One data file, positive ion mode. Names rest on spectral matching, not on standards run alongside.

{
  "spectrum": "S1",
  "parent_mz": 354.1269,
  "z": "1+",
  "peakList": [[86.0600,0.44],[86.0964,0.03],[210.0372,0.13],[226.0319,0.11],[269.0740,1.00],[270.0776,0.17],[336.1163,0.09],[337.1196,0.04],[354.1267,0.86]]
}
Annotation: Best ion formula, uncertain: C19H20N3O2S+. (p = 0.51). RT 159 s.

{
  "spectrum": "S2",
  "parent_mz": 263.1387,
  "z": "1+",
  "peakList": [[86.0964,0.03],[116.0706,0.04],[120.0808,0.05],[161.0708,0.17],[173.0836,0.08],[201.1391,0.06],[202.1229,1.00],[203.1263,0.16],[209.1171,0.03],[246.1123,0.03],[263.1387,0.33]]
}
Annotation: Best ion formula, uncertain: C14H19N2O3+. (p = 0.83). RT 143 s.

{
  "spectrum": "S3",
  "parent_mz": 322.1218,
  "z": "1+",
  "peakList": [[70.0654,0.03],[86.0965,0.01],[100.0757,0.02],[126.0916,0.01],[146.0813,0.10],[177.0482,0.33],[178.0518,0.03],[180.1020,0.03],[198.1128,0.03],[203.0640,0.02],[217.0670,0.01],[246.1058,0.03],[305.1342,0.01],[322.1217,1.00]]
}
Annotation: C15H20N3O3S+; most likely C15H19N3O3S as [M+H]+. No structure assigned. Class: Diazinanes. (p = 0.97). RT 168 s.
Candidates for C15H19N3O3S [M+H]+, with the chance of each: O=C(O)COCCN1CCN(c2nsc3ccccc23)CC1 (in silico), p=23%; none of these, p=77%

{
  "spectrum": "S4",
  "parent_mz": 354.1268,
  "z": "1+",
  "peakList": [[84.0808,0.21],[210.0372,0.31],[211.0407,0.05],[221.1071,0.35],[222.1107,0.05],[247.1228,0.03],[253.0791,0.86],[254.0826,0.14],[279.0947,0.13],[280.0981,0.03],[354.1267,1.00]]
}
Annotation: C19H20N3O2S+; most likely C19H19N3O2S as [M+H]+. No structure assigned. Class: Benzothiazepines. (p = 0.99). RT 187 s.
Candidates for C19H19N3O2S [M+H]+, with the chance of each: O=C(O)CN1CCN(C2=Nc3ccccc3Sc3ccccc32)CC1 (in silico), p=20%; none of these, p=80%

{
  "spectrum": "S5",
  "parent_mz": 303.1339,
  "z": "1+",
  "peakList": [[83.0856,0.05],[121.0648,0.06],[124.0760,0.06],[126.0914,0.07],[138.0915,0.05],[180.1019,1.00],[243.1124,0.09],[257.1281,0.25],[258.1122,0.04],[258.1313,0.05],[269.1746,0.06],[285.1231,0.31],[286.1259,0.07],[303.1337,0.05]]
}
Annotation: Ion formula C16H19N2O4+; adduct and structure open. (p = 0.99). RT 197 s.

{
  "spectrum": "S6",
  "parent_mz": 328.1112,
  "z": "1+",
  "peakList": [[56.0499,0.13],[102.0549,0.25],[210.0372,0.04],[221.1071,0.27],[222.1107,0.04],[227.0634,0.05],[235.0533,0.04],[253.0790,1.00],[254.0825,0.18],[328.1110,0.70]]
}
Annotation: C17H18N3O2S+; most likely C17H17N3O2S as [M+H]+. No structure assigned. (p = 0.97). RT 153 s.
Candidates for C17H17N3O2S [M+H]+, with the chance of each: O=C(O)CNCCN=C1Nc2ccccc2Sc2ccccc21 (in silico), p=12%; none of these, p=88%

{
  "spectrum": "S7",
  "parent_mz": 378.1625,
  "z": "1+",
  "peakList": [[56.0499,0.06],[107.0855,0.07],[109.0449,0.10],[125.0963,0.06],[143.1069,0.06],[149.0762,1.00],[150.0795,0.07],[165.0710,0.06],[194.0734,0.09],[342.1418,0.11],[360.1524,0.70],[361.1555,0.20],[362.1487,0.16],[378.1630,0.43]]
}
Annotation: C21H25ClFNO2, [M+H]+: Reduced haloperidol or an isomer (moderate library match). OC(CCCN1CCC(O)(c2ccc(Cl)cc2)CC1)c1ccc(F)cc1. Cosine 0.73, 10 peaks. RT 204 s.

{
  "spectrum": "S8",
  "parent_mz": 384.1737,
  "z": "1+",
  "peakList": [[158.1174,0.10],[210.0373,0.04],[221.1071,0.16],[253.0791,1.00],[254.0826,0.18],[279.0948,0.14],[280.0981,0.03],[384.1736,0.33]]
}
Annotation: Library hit: Quetiapine; C21H25N3O2S; [M+H]+; OCCOCCN1CCN(C2=Nc3ccccc3Sc3ccccc32)CC1. Isomers are not excluded. Class: Benzothiazepines. RT 192 s.

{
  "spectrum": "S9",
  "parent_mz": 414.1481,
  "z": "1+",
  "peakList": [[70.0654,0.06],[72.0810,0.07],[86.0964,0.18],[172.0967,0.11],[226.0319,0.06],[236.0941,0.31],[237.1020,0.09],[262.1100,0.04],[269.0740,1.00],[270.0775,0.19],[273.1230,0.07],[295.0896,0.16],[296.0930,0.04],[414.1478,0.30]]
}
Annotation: C21H24N3O4S+; most likely C21H23N3O4S as [M+H]+. No structure assigned. Class: Benzothiazepines. (p = 0.91). RT 168 s.
Candidates for C21H23N3O4S [M+H]+, with the chance of each: O=C(O)COCCN1CCN(C2=Nc3ccc(O)cc3Sc3ccccc32)CC1 (in silico), p=7%; O=C(O)COCCN1CCN(C2=Nc3ccccc3Sc3ccc(O)cc32)CC1 (in silico), p=3%; O=C(O)COCCN1CCN(C2=Nc3cccc(O)c3Sc3ccccc32)CC1 (in silico), p=3%; none of these, p=87%

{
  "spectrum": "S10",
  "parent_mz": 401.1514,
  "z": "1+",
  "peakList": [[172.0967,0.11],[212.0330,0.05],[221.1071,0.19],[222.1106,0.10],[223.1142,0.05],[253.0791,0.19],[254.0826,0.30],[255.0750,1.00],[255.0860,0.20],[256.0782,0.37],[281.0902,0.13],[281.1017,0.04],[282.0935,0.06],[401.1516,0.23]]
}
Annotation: Unknown. RT 193 s.

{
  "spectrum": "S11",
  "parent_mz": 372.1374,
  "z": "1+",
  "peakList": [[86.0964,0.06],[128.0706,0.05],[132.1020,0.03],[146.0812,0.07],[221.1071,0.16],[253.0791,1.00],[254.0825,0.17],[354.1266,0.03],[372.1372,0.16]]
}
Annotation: C19H22N3O3S+; most likely C19H21N3O3S as [M+H]+. No structure assigned. (p = 0.87). RT 156 s.

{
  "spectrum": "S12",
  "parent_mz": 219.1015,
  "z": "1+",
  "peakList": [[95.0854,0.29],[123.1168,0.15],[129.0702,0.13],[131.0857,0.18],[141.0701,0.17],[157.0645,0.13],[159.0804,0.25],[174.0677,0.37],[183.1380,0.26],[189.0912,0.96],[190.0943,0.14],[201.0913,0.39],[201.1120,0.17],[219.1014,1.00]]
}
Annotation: Ion formula C13H15O3+; adduct and structure open. (p = 1.00). RT 173 s.

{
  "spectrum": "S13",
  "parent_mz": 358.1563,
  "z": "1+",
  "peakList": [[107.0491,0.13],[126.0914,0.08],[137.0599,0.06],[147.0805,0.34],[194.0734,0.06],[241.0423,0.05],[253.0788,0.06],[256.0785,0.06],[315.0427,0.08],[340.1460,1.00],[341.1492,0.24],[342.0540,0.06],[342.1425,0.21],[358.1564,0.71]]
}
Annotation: C21H25ClNO2+; most likely C21H24ClNO2 as [M+H]+. No structure assigned. (p = 0.94). RT 187 s.

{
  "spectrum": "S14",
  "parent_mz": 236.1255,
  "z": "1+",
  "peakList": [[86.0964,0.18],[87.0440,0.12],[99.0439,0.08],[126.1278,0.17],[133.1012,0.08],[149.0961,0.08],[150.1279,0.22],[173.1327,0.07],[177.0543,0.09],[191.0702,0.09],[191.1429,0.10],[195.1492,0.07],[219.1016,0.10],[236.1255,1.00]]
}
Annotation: Ion formula C11H19NNaO3+; adduct and structure open. This ion alone may not settle the call. (p = 0.94). RT 161 s.

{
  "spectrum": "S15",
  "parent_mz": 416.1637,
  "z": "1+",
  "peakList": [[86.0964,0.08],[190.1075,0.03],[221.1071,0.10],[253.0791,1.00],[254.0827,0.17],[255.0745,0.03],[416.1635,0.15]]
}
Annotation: C21H26N3O4S+; most likely C21H25N3O4S as [M+H]+. No structure assigned. Class: Benzothiazepines. (p = 0.96). RT 163 s.

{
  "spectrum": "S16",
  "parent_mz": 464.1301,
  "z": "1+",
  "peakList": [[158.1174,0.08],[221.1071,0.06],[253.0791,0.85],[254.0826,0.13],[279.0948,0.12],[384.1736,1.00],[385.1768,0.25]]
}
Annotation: C21H26N3O5S2+; most likely C21H25N3O5S2 as [M+H]+. No structure assigned. Class: Benzothiazepines. (p = 0.97). RT 193 s.
Candidates for C21H25N3O5S2 [M+H]+, with the chance of each: O=S(=O)(O)OCCOCCN1CCN(C2=Nc3ccccc3Sc3ccccc32)CC1 (in silico), p=24%; none of these, p=76%

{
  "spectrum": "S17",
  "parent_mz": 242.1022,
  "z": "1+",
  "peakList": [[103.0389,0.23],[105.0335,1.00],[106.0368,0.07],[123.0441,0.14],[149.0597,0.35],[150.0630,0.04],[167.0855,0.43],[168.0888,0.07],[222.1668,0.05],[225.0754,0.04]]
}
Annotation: C11H16NO5+; most likely C11H12O5 as [M+NH4]+. No structure assigned. Class: Benzene and substituted derivatives. (p = 0.99). RT 200 s.

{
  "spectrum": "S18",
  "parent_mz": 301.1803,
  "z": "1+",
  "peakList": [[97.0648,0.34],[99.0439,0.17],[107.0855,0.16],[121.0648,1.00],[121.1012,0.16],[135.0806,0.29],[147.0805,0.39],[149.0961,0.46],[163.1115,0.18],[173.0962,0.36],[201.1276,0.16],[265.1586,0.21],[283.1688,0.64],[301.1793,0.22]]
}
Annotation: C19H25O3+; most likely C19H24O3 as [M+H]+. No structure assigned. Class: Steroids and steroid derivatives. (p = 0.96). RT 207 s.
Candidates for C19H24O3 [M+H]+, with the chance of each: CC12C=CC(=O)C=C1CCC1C2C(O)CC2(C)C(=O)CCC12, p=11%; CC12C=CC(=O)CC1=CC(O)C1C2CCC2(C)C(=O)CCC12, p=4%; CC12C=CC(=O)C=C1CCC1C2CC(O)C2(C)C(=O)CCC12, p=3%; 14-Hydroxyandrosta-1,4-diene-3,17-dione, CC12C=CC(=O)C=C1CCC1C2CCC2(C)C(=O)CCC12O, p=3%; none of these, p=79%

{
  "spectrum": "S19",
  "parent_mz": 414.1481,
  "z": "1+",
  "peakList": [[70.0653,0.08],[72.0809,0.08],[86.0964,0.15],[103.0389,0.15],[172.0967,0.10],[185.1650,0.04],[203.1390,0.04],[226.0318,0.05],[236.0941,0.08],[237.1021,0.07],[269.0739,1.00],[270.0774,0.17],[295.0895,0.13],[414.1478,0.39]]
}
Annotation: C21H24N3O4S+; most likely C21H23N3O4S as [M+H]+. No structure assigned. Class: Benzothiazepines. (p = 0.91). RT 146 s.
Candidates for C21H23N3O4S [M+H]+, with the chance of each: O=C(O)COCCN1CCN(C2=Nc3ccc(O)cc3Sc3ccccc32)CC1 (in silico), p=7%; O=C(O)COCCN1CCN(C2=Nc3ccccc3Sc3ccc(O)cc32)CC1 (in silico), p=3%; O=C(O)COCCN1CCN(C2=Nc3cccc(O)c3Sc3ccccc32)CC1 (in silico), p=3%; none of these, p=87%

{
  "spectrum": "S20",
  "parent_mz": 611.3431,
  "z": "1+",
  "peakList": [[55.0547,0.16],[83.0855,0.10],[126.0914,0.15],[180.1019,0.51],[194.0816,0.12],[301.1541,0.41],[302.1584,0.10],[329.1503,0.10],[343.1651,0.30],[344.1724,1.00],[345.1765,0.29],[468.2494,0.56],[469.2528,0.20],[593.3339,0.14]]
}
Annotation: C33H47N4O7+; most likely C33H46N4O7 as [M+H]+. No structure assigned. Class: Tetrapyrroles and derivatives. (p = 0.95). RT 195 s.

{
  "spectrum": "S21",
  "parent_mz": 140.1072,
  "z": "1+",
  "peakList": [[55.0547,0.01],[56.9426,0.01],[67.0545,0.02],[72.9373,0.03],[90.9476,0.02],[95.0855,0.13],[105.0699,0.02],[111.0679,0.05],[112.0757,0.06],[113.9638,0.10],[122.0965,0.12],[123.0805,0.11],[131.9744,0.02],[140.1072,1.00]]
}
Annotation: Ion formula C8H14NO+; adduct and structure open. (p = 0.91). RT 169 s.

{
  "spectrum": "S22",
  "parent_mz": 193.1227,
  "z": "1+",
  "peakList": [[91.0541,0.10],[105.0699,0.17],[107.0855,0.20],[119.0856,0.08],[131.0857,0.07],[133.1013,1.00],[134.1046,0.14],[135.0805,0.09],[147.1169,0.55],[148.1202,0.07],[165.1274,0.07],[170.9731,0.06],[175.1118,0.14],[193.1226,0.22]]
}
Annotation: Ion formula C12H17O2+; adduct and structure open. (p = 1.00). RT 153 s.

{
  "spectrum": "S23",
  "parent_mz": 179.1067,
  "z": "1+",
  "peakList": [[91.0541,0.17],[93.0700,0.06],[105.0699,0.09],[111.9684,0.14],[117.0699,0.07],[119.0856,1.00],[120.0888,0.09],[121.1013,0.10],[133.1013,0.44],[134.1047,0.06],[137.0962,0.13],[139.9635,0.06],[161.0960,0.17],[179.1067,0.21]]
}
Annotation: Ion formula C11H15O2+; adduct and structure open. (p = 1.00). RT 160 s.

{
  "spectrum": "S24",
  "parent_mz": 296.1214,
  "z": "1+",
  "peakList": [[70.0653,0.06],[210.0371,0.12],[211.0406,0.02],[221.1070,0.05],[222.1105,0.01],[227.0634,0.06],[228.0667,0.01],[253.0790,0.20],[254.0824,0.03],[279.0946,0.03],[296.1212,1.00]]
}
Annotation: C17H17N3S, [M+H]+, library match (level 2). SMILES c1ccc2c(c1)N=C(N1CCNCC1)c1ccccc1S2. Belongs to Organoheterocyclic compounds > Benzothiazepines. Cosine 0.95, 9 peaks. RT 178 s.

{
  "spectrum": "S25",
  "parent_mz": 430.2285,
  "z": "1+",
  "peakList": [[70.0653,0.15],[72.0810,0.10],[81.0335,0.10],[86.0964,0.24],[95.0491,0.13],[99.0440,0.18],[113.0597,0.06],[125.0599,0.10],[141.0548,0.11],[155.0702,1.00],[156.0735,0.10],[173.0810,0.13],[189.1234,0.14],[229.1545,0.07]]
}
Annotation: Ion formula C17H36NO11+; adduct and structure open. Class: Organooxygen compounds. (p = 0.97). RT 140 s.

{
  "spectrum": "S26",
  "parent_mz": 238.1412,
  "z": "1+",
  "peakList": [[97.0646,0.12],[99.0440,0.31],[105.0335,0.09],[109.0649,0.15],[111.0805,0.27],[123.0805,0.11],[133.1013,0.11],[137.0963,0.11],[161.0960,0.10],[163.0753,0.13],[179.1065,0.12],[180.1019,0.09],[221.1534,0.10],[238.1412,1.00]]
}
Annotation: Ion formula C11H21NNaO3+; adduct and structure open. This ion alone may not settle the call. (p = 0.95). RT 156 s.

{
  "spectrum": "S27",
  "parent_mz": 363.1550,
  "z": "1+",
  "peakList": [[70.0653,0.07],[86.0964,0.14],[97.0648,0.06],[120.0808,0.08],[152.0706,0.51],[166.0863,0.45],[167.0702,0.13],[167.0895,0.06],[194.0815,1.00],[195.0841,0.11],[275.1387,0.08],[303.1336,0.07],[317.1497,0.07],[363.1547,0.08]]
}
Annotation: Best ion formula, uncertain: C18H23N2O6+. (p = 0.50). RT 164 s.

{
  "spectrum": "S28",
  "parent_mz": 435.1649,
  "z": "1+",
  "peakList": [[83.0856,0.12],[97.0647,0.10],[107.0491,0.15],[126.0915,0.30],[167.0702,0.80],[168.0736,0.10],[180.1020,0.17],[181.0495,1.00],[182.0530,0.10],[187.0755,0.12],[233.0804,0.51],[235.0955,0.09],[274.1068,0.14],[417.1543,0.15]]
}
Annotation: C22H27O9+; most likely C22H26O9 as [M+H]+. No structure assigned. Class: Furanoid lignans. (p = 0.93). RT 190 s.
Candidates for C22H26O9 [M+H]+, with the chance of each: Ciwujiatone, COc1cc(C(=O)C2COC(c3cc(OC)c(O)c(OC)c3)C2CO)cc(OC)c1O, p=49%; none of these, p=51%

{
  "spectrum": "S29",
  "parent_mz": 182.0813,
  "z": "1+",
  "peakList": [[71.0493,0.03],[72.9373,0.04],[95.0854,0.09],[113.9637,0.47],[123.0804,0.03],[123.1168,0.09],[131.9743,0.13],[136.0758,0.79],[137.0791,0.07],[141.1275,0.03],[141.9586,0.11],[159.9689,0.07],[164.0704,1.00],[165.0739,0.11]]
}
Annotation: C9H12NO3+; most likely C9H11NO3 as [M+H]+. No structure assigned. (p = 0.90). RT 174 s.

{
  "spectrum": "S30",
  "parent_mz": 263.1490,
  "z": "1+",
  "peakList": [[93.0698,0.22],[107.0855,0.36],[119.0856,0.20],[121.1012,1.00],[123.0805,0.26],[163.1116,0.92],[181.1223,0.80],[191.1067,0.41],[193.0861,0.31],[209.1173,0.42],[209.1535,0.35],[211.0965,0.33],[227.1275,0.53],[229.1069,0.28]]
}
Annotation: C12H23O6+; most likely C12H22O6 as [M+H]+. No structure assigned. (p = 0.96). RT 156 s.

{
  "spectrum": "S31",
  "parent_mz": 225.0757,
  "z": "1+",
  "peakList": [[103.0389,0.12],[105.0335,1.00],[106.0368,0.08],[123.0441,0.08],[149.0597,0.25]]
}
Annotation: C11H13O5+; most likely C11H12O5 as [M+H]+. No structure assigned. Class: Benzene and substituted derivatives. (p = 0.96). RT 198 s.

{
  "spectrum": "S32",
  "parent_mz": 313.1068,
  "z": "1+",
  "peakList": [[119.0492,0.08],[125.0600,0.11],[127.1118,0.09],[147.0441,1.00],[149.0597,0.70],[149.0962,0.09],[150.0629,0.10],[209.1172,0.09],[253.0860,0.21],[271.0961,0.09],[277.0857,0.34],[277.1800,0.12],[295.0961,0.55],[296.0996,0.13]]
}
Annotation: Ion formula C18H17O5+; adduct and structure open. (p = 1.00). RT 181 s.

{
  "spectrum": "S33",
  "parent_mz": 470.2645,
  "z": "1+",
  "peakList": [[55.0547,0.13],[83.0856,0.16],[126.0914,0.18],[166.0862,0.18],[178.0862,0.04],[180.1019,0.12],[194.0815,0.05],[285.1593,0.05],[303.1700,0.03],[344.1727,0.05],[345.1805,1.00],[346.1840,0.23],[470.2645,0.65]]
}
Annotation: Ion formula C26H36N3O5+; adduct and structure open. May be an in-source fragment. (p = 0.93). RT 195 s.

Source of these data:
Sample origin: Homo sapiens
Acquired on: Q Exactive
Sample: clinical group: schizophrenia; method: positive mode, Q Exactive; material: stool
Dataset: Schizophrenia and aging study
Keywords: Metabolomics, Stool, LC/MS
Accession: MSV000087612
